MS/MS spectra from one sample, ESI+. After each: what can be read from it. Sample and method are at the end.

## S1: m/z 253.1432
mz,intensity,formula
71.051,7,
91.055,12,
105.071,7,
107.086,49,C8H11+
119.086,42,C9H11+
133.064,14,C9H9O+
135.081,100,C9H11O+
151.077,5,
235.169,6,
253.143,79,C14H21O4+ precursor
ID: Likely formula C14H20O4 ([M+H]+, ion C14H21O4+). Likely class: Benzene and substituted derivatives. Eluted at 30 s.
Candidates for C14H20O4 [M+H]+, with the chance of each: Cc1ccc(C2OCC(CO)(CO)CO2)cc1C, p=0.40 | other, p=0.60

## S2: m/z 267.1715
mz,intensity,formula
80.975,8,
98.985,100,H4O4P+
155.047,22,C4H12O4P+
211.110,21,C8H20O4P+ (C4H8 lost)
267.172,21,C12H28O4P+ precursor
ID: Ion formula C12H28O4P+; adduct and structure open. Possibly formed in the source. Eluted at 60 s.

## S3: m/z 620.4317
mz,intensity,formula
83.090,1,
100.112,3,C6H14N+
119.087,1,
177.090,3,
184.072,7,C5H15NO4P+
193.161,1,
241.116,1,
279.233,1,C18H31O2+
387.259,2,
411.205,2,
499.227,1,
500.173,1,
500.321,2,
521.333,3,
525.221,11,
537.259,6,
555.259,7,
575.357,2,
585.430,1,
602.437,2,
603.395,2,
620.429,100,C32H63NO8P+ precursor
ID: Fragments are those of a phosphatidylcholine. Mass fits PC 24:1, C32H62NO8P, as [M+H]+. Eluted at 218 s.

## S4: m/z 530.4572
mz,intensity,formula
100.114,7,
167.071,7,
203.098,4,
431.352,100,C28H47O3+ (C6H13N lost)
431.375,5,
530.452,48,C34H60NO3+ precursor
ID: Ion formula C34H60NO3+; adduct and structure open. Eluted at 324 s.

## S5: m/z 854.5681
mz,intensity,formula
184.073,13,C5H15NO4P+
577.518,22,C37H69O4+
794.499,1,
837.547,3,C50H78O8P+ (NH3 lost)
854.564,100,C50H81NO8P+ precursor
ID: PC 42:10, C50H80NO8P, [M+H]+; phosphatidylcholine by its class-specific fragments. Eluted at 341 s.

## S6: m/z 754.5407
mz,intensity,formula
327.291,11,C20H39O3+
613.518,100,C40H69O4+
754.539,82,C42H77NO8P+ precursor
ID: PE 37:4, C42H76NO8P, [M+H]+; phosphatidylethanolamine by its class-specific fragments. Eluted at 399 s.

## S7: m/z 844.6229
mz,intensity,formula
184.073,21,C5H15NO4P+
760.579,4,C49H79NO3P+ (CH8O4 lost)
761.585,29,C46H82O6P+ (C4H5NO lost)
786.599,12,
834.595,3,
835.603,7,
836.605,7,
837.601,3,
844.618,100,C50H87NO7P+ precursor
ID: [M+H]+ of PC O-42:8, C50H86NO7P (rule-based lipid annotation). Eluted at 402 s.

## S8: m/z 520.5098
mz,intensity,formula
236.238,9,C16H30N+
252.269,6,C17H34N+
264.269,59,C18H34N+
282.277,14,
490.492,3,
502.493,8,
520.508,100,C34H66NO2+ precursor
ID: Ion formula C34H66NO2+; adduct and structure open. Eluted at 408 s.

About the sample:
Source: Homo sapiens
Study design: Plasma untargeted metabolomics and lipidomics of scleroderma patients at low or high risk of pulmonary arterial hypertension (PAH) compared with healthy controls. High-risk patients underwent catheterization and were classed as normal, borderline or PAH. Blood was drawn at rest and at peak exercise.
Material: plasma
Method: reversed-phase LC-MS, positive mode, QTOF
Treatment: rest
Clinical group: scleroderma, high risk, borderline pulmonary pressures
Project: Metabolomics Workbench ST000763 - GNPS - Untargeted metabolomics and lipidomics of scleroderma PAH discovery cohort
